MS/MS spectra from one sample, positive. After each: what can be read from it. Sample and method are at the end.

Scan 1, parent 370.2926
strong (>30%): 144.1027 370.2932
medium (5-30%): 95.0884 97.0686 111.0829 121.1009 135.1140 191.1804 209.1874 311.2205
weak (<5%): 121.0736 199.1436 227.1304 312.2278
The ion is C21H40NO4+. Likely class: Fatty Acyls. Observed at 5.2 min.
Annotated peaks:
- 121.1009 = C9H13+
- 144.1027 = C7H14NO2+
- 191.1804 = C14H23+
- 209.1874 = C14H25O+
- 311.2205 = C18H31O4+
- 370.2932 = C21H40NO4+ (precursor)

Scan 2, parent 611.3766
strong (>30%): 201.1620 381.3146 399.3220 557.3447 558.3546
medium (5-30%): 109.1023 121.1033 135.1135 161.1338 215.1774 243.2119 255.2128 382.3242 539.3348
The ion is C33H55O10+. Likely class: Steroids and steroid derivatives. Observed at 5.6 min.
Annotated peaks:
- 109.1023 = C8H13+
- 161.1338 = C12H17+
- 201.1620 = C15H21+
- 215.1774 = C16H23+
- 243.2119 = C18H27+
- 255.2128 = C19H27+
- 381.3146 = C27H41O+
- 399.3220 = C27H43O2+
- 539.3348 = C33H47O6+
- 557.3447 = C33H49O7+

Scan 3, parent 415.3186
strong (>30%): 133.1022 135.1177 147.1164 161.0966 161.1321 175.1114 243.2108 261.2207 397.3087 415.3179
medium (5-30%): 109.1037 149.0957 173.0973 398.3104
Level 3: related to the [M+H]+ ion of 7-Oxocholesterol, CC(C)CCCC(C)C1CCC2C3C(=O)C=C4CC(O)CCC4(C)C3CCC12C, with +O -H2 (+13.9793 Da). So [M+H]+ of C27H42O3. The link is tentative. Observed at 6.2 min.
Annotated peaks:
- 133.1022 = C10H13+
- 135.1177 = C10H15+
- 147.1164 = C11H15+
- 149.0957 = C10H13O+
- 161.0966 = C11H13O+
- 173.0973 = C12H13O+
- 175.1114 = C12H15O+
- 261.2207 = C18H29O+
- 397.3087 = C27H41O2+
- 415.3179 = C27H43O3+ (precursor)

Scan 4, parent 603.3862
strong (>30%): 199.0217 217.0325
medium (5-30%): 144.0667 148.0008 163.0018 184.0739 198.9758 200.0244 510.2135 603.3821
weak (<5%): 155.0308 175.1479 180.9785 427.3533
Ion C33H56NaO8+, likely [M+Na]+ of C33H56O8; structure open. Likely class: Steroids and steroid derivatives. Observed at 6.2 min.
Annotated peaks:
- 155.0308 = C5H8NaO4+
- 427.3533 = C27H48NaO2+
- 603.3821 = C33H56NaO8+ (precursor)

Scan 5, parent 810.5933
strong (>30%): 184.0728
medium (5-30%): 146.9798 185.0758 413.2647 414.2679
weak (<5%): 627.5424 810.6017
Lipid PC 38:4 (C46H84NO8P, [M+H]+); chains and positions are not fixed. Observed at 7.3 min.
Annotated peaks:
- 184.0728 = C5H15NO4P+
- 810.6017 = C46H85NO8P+ (precursor)

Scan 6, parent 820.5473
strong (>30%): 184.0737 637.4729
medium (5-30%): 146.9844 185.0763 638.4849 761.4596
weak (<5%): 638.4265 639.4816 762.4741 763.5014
The ion is C44H80NNaO9P+. Likely class: Glycerophospholipids. Observed at 8.0 min.
Annotated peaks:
- 146.9844 = C4H4O4P+
- 762.4741 = C40H70NNaO9P+

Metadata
Source given for the study: animalia
MS platform: maXis
Preparation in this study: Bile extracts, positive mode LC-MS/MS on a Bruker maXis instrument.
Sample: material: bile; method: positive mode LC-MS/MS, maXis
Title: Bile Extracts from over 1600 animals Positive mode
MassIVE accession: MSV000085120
